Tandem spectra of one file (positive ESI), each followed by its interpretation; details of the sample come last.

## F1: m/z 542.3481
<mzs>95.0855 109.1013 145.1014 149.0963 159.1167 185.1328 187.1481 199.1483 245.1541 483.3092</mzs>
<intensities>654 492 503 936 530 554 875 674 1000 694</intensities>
<label>"C7H11+" "C8H13+" "C11H13+" "C10H13O+" "C12H15+" "C14H17+" "C14H19+" "C15H19+" "C16H21O2+" "C30H43O5+ loss of C2H5NO"</label>
Call: The ion is C32H48NO6+. Another ion of the same compound would help confirm this. Estimated probability 0.90. Elutes at 4.6 min.

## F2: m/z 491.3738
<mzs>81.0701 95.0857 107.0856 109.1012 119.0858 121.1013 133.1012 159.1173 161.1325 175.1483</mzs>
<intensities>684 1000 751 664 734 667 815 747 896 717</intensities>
<label>"C6H9+" "C7H11+" "C8H11+" "C8H13+" "C9H11+" "" "C10H13+" "C12H15+" "C12H17+" "C13H19+"</label>
Call: The ion is C30H51O5+. Estimated probability 1.00. Elutes at 4.4 min.

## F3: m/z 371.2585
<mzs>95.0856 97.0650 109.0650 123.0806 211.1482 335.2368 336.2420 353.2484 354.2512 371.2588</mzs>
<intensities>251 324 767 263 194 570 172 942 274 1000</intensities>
<label>"C7H11+" "C6H9O+" "C7H9O+" "C8H11O+" "C16H19+ loss of C8H16O3" "C24H31O+ loss of 2 H2O" "" "C24H33O2+ loss of H2O" "" "precursor"</label>
Call: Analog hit: Testololactone | CC12CCC3C(CC=C4CC(=O)CCC43C)C1CCC(=O)O2 | [M+H]+ | delta +68.0626 | +C5H8. 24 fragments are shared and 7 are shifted. Formula C24H34O3, [M+H]+. The scaffold is a hypothesis. Elutes at 4.6 min.

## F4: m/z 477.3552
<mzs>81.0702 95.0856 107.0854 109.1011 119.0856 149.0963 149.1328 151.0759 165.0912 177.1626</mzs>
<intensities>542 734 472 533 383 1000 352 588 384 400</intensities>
<label>"C6H9+" "C7H11+" "C8H11+" "C8H13+" "C9H11+" "C10H13O+" "C11H17+" "" "C10H13O2+" ""</label>
Call: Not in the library, but it fragments like Methyl Deoxycholate (COC(=O)CCC(C)C1CCC2C3CCC4CC(O)CCC4(C)C3CC(O)C12C) offset by +70.0419 = +C4H6O. (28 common, 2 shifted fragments) That gives C29H48O5 ([M+H]+). The link is tentative. Elutes at 4.9 min.

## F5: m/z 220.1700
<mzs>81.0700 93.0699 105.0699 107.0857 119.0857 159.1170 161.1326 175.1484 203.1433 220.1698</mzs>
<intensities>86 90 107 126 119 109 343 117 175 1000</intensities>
<label>"C6H9+ loss of C8H13NO" "C7H9+ loss of C7H13NO" "C8H9+ loss of C6H13NO" "C8H11+ loss of C6H11NO" "C9H11+ loss of C5H11NO" "C12H15+ loss of C2H7NO" "C12H17+ loss of C2H5NO" "C13H19+ loss of CH3NO" "C14H19O+ loss of NH3" "precursor"</label>
Call: The ion is C14H22NO+. Estimated probability 0.97. Elutes at 4.9 min.

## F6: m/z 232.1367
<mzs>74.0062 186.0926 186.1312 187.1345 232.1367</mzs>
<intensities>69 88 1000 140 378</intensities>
<label>"C2H4NS+ loss of C9H18O2" "" "C10H20NS+ loss of CH2O2" "" "precursor"</label>
Call: Likely formula C11H21NO2S ([M+H]+, ion C11H22NO2S+). Estimated probability 0.97. Elutes at 3.1 min.
Candidates for C11H21NO2S [M+H]+, with the chance of each: 2-heptyl-1,3-thiazolidine-4-carboxylic acid, CCCCCCCC1NC(C(=O)O)CS1 (35%); 2-hexyl-1,3-thiazinane-4-carboxylic acid, CCCCCCC1NC(C(=O)O)CCS1 (3%); other (62%)

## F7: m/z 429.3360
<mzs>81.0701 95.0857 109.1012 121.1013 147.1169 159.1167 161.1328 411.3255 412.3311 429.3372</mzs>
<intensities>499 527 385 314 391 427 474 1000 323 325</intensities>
<label>"C6H9+" "C7H11+" "C8H13+" "" "C11H15+" "C12H15+" "C12H17+" "C28H43O2+ loss of H2O" "" "precursor"</label>
Call: The ion is C28H45O3+. Estimated probability 1.00. Elutes at 4.6 min.

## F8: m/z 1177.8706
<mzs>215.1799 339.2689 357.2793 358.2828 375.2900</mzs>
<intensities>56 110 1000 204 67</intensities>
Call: Not annotated. Elutes at 5.0 min.

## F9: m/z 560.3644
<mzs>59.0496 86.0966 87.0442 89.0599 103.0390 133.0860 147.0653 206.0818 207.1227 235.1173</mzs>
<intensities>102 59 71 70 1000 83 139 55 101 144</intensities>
<label>"C3H7O+" "" "C4H7O2+" "C4H9O2+" "C4H7O3+" "C6H13O3+" "C6H11O4+" "C11H12NO3+" "C9H19O5+" "C10H19O6+"</label>
Call: Likely formula C25H50O12 ([M+NH4]+, ion C25H54NO12+). Estimated probability 0.97. Elutes at 3.4 min.
Candidates for C25H50O12 [M+NH4]+, with the chance of each: COCCOCCOCCOCCOCCOCCOCCOCCOCCOCC(=O)OC(C)(C)C (50%); other (50%)

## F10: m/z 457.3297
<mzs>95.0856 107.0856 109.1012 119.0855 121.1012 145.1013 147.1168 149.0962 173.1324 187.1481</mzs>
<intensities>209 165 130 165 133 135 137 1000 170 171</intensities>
<label>"C7H11+" "C8H11+" "C8H13+" "C9H11+" "" "C11H13+" "C11H15+" "C10H13O+" "C13H17+" "C14H19+"</label>
Call: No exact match. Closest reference: a known compound, CC1(C(=O)O)CCC2(C)CCC3(C)C(=C2C1)CC(=O)C1C2(C)CCC(=O)C(C)(C)C2CCC13C ([M+H]+ 469.3312), shifted by -12.0000 (-C). (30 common, 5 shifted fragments) So [M+H]+ of C29H44O4. The scaffold is a hypothesis. Elutes at 4.2 min.

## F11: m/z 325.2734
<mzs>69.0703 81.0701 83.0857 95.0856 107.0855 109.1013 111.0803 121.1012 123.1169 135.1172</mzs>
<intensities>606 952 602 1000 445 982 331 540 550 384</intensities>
<label>"C5H9+" "C6H9+" "C6H11+" "C7H11+" "C8H11+" "C8H13+" "C7H11O+" "" "C9H15+" "C10H15+ loss of C10H22O3"</label>
Call: The ion is C20H37O3+. Estimated probability 1.00. Elutes at 4.7 min.

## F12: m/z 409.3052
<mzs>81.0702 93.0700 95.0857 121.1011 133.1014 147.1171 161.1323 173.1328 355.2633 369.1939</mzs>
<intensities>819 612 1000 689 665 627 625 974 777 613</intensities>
<label>"C6H9+" "C7H9+" "C7H11+" "" "C10H13+" "C11H15+" "C12H17+" "C13H17+" "" ""</label>
Call: Precursor ion composition C23H41N2O4+; no structure assigned. Elutes at 4.4 min.

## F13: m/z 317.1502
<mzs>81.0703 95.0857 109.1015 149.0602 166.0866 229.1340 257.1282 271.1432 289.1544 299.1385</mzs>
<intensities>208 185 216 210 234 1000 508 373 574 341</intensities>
<label>"C6H9+" "C7H11+" "C8H13+" "C9H9O2+ loss of C8H12N2O2" "C9H12NO2+ loss of C8H9NO2" "C14H17N2O+ loss of C3H4O3" "C15H17N2O2+ loss of C2H4O2" "C16H19N2O2+ loss of CH2O2" "C16H21N2O3+ loss of CO" "C17H19N2O3+ loss of H2O"</label>
Call: Likely formula C17H20N2O4 ([M+H]+, ion C17H21N2O4+). Estimated probability 0.77. Elutes at 3.2 min.

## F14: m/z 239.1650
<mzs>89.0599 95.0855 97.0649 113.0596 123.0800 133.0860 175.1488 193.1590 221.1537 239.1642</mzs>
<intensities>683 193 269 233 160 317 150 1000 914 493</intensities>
<label>"" "C7H11+ loss of C7H12O3" "C6H9O+ loss of C8H14O2" "C6H9O2+ loss of C8H14O" "C8H11O+ loss of C6H12O2" "" "C13H19+ loss of CH2O2 + H2O" "C13H21O+ loss of CH2O2" "C14H21O2+ loss of H2O" "precursor"</label>
Call: The ion is C14H23O3+. Estimated probability 1.00. Elutes at 3.2 min.

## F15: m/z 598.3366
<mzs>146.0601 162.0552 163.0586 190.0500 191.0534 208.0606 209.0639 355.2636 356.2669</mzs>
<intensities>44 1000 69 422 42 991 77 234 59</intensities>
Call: Unassigned. Elutes at 4.8 min.

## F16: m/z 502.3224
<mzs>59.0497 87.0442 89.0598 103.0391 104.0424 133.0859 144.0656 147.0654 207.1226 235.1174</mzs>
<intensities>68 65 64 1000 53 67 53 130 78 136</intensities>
<label>"C3H7O+" "C4H7O2+" "C4H9O2+" "C4H7O3+" "" "C6H13O3+" "" "C6H11O4+" "C9H19O5+" "C10H19O6+"</label>
Call: Likely formula C22H44O11 ([M+NH4]+, ion C22H48NO11+). Estimated probability 0.95. Elutes at 3.1 min.
Candidates for C22H44O11 [M+NH4]+, with the chance of each: CC(C)(C)OC(=O)COCCOCCOCCOCCOCCOCCOCCOCCO (34%); COCCOCCOCCOCCOCCOCCOCCOCCOCC(=O)OC(C)C (in silico) (6%); other (60%)

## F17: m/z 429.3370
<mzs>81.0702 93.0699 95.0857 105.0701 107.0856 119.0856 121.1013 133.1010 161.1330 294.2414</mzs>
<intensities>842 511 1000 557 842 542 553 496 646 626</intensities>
<label>"C6H9+" "C7H9+" "C7H11+" "C8H9+" "C8H11+" "C9H11+" "" "C10H13+" "C12H17+" ""</label>
Call: The ion is C28H45O3+. Estimated probability 1.00. Elutes at 4.1 min.

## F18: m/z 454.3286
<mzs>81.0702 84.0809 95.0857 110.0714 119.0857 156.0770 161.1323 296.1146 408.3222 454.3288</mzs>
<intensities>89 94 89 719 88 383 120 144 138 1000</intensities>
<label>"C6H9+" "C5H10N+" "C7H11+" "C5H8N3+" "C9H11+" "C6H10N3O2+" "C12H17+" "" "C23H42N3O3+ loss of CH2O2" "precursor"</label>
Call: Ion C24H44N3O5+; neutral C24H43N3O5, RDBE 5; structure open. Elutes at 3.6 min.

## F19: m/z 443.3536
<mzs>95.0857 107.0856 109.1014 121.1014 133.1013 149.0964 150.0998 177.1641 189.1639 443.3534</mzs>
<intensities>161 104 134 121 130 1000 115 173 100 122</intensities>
<label>"C7H11+" "C8H11+" "C8H13+" "" "C10H13+" "C10H13O+" "" "C13H21+" "C14H21+" "precursor"</label>
Call: The ion is C29H47O3+. Estimated probability 1.00. Elutes at 5.1 min.

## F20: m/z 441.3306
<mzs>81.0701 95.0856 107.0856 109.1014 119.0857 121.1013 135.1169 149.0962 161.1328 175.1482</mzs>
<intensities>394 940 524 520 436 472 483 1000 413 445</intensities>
<label>"C6H9+" "C7H11+" "C8H11+" "C8H13+" "C9H11+" "" "C10H15+" "C10H13O+" "C12H17+" "C13H19+"</label>
Call: The ion is C24H45N2O5+. Another ion of the same compound would help confirm this. Estimated probability 0.95. Elutes at 4.8 min.

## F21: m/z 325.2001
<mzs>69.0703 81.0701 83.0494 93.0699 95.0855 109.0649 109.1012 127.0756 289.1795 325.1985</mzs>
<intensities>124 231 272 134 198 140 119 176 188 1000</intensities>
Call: Not annotated. Elutes at 3.3 min.

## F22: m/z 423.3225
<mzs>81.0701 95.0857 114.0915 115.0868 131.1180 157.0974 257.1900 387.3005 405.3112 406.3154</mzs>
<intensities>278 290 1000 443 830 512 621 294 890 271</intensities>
<label>"C6H9+" "C7H11+" "C6H12NO+" "C5H11N2O+" "C6H15N2O+" "C7H13N2O2+" "" "C24H39N2O2+ loss of 2 H2O" "C24H41N2O3+ loss of H2O" ""</label>
Call: Likely formula C24H42N2O4 ([M+H]+, ion C24H43N2O4+). Estimated probability 0.88. Elutes at 4.2 min.

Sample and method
Source: Mus musculus
Acquired on: Q Exactive
Method: C18 UHPLC, Q Exactive, positive mode
Strain: C57BL/6N
Material: feces
Title: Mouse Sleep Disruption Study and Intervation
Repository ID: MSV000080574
